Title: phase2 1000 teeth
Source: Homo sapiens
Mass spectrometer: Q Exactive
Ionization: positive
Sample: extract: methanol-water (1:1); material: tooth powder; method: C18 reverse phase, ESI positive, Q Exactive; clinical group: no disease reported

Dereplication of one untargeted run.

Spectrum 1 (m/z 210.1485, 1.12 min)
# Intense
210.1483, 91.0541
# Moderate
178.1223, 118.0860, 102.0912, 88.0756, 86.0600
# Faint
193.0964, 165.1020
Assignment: Composition C12H20NO2+; not identified further. Likely class: Benzene and substituted derivatives.
Candidates, with the chance of each: 2-methoxy-N-(2-phenylmethoxyethyl)ethanamine, COCCNCCOCc1ccccc1 as [M+H]+: 0.34; benzyl-bis(2-hydroxyethyl)-methylazanium, C[N+](CCO)(CCO)Cc1ccccc1 as [M]+: 0.06; 2-[benzyl(2-methoxyethyl)amino]ethanol, COCCN(CCO)Cc1ccccc1 as [M+H]+: 0.06; not listed: 0.54
Fragment ions: m/z 210.1483 C12H20NO2+ (precursor); m/z 178.1223 C11H16NO+ (CH4O lost); m/z 118.0860 C5H12NO2+ (C7H8 lost); m/z 102.0912 C5H12NO+; m/z 91.0541 C7H7+; m/z 88.0756 C4H10NO+; m/z 86.0600 C4H8NO+

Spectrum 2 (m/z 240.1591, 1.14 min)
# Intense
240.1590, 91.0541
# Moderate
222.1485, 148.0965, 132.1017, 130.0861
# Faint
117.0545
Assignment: Likely formula C13H21NO3 ([M+H]+, ion C13H22NO3+). Likely class: Benzene and substituted derivatives.
Candidates, with the chance of each: 2-[2-hydroxyethyl(2-phenylmethoxyethyl)amino]ethanol, OCCN(CCO)CCOCc1ccccc1 as [M+H]+: 0.28; benzyl-tris(2-hydroxyethyl)azanium, OCC[N+](CCO)(CCO)Cc1ccccc1 as [M]+: 0.08; not listed: 0.64
Fragment ions: m/z 240.1590 C13H22NO3+ (precursor); m/z 222.1485 C13H20NO2+ (H2O lost); m/z 148.0965 C6H14NO3+ (C7H8 lost); m/z 132.1017 C6H14NO2+; m/z 130.0861 C6H12NO2+; m/z 117.0545 C5H9O3+; m/z 91.0541 C7H7+

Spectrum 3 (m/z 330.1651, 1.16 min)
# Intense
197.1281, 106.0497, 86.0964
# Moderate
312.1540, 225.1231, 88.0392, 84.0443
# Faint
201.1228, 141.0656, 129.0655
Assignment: Composition C14H24N3O6+; not identified further. Likely class: Carboxylic acids and derivatives.
Candidates, with the chance of each: Glu-Leu-Ser, CC(C)CC(NC(=O)C(N)CCC(=O)O)C(=O)NC(CO)C(=O)O as [M+H-H2O]+: 0.12; CC(C)CC(NC(=O)C1CCC(=O)N1)C(=O)NC(CO)C(=O)O as [M+H]+ (in silico): 0.07; Glu-Ile-Ser, CCC(C)C(NC(=O)C(N)CCC(=O)O)C(=O)NC(CO)C(=O)O as [M+H-H2O]+: 0.04; not listed: 0.77
Fragment ions: m/z 312.1540 C14H22N3O5+ (H2O lost); m/z 225.1231 C11H17N2O3+; m/z 197.1281 C10H17N2O2+; m/z 141.0656 C6H9N2O2+; m/z 129.0655 C5H9N2O2+; m/z 106.0497 C3H8NO3+; m/z 88.0392 C3H6NO2+; m/z 86.0964 C5H12N+; m/z 84.0443 C4H6NO+

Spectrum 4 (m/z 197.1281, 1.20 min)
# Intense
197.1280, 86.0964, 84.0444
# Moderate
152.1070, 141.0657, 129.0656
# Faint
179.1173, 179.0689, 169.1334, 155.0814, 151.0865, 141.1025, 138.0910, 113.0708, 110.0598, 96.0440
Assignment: Level 3: related to the [M+H]+ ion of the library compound, C=CC=CC(=O)NCCCCCN, with +O -H2 (+13.9793 Da). So [M+H]+ of C10H16N2O2. Probably CH2 oxidized to a carbonyl; the site is not known. The link is tentative. May be an in-source fragment of 3.
Fragment ions: m/z 197.1280 C10H17N2O2+ (precursor); m/z 179.1173 C10H15N2O+ (H2O lost); m/z 169.1334 C9H17N2O+ (CO lost); m/z 155.0814 C7H11N2O2+ (C3H6 lost); m/z 152.1070 C9H14NO+ (CH3NO lost); m/z 151.0865 C8H11N2O+ (C2H6O lost); m/z 141.1025 C7H13N2O+ (C3H4O lost); m/z 141.0657 C6H9N2O2+ (C4H8 lost); m/z 138.0910 C8H12NO+ (C2H5NO lost); m/z 113.0708 C5H9N2O+ (C5H8O lost); m/z 110.0598 C6H8NO+ (C4H9NO lost); m/z 96.0440 C5H6NO+; m/z 86.0964 C5H12N+; m/z 84.0444 C4H6NO+

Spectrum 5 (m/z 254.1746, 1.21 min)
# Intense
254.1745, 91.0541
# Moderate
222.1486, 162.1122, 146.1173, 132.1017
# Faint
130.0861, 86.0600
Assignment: Likely formula C14H23NO3 ([M+H]+, ion C14H24NO3+). Likely class: Benzene and substituted derivatives.
Fragment ions: m/z 254.1745 C14H24NO3+ (precursor); m/z 222.1486 C13H20NO2+ (CH4O lost); m/z 162.1122 C7H16NO3+ (C7H8 lost); m/z 146.1173 C7H16NO2+; m/z 132.1017 C6H14NO2+; m/z 130.0861 C6H12NO2+; m/z 91.0541 C7H7+

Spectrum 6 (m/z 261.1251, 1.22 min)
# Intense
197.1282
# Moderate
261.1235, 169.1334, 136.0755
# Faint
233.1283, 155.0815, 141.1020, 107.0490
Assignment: Likely formula C11H20N2O3S ([M+H]+, ion C11H21N2O3S+). Likely class: Carboxylic acids and derivatives.
Fragment ions: m/z 261.1235 C11H21N2O3S+ (precursor); m/z 197.1282 C10H17N2O2+ (CH4OS lost); m/z 169.1334 C9H17N2O+ (C2H4O2S lost); m/z 141.1020 C7H13N2O+; m/z 136.0755 C8H10NO+; m/z 107.0490 C7H7O+

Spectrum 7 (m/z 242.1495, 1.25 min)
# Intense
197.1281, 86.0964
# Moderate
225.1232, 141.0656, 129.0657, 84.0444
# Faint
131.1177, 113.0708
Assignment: Composition C11H20N3O3+; not identified further. Likely class: Carboxylic acids and derivatives.
Fragment ions: m/z 225.1232 C11H17N2O3+ (NH3 lost); m/z 197.1281 C10H17N2O2+ (CH3NO lost); m/z 141.0656 C6H9N2O2+; m/z 129.0657 C5H9N2O2+; m/z 86.0964 C5H12N+; m/z 84.0444 C4H6NO+

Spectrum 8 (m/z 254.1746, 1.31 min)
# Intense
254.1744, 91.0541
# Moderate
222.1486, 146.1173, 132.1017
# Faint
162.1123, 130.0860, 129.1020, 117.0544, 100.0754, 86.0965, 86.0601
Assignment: Likely formula C14H23NO3 ([M+H]+, ion C14H24NO3+). Likely class: Benzene and substituted derivatives.
Fragment ions: m/z 254.1744 C14H24NO3+ (precursor); m/z 222.1486 C13H20NO2+ (CH4O lost); m/z 162.1123 C7H16NO3+ (C7H8 lost); m/z 146.1173 C7H16NO2+; m/z 132.1017 C6H14NO2+; m/z 130.0860 C6H12NO2+; m/z 117.0544 C5H9O3+; m/z 91.0541 C7H7+
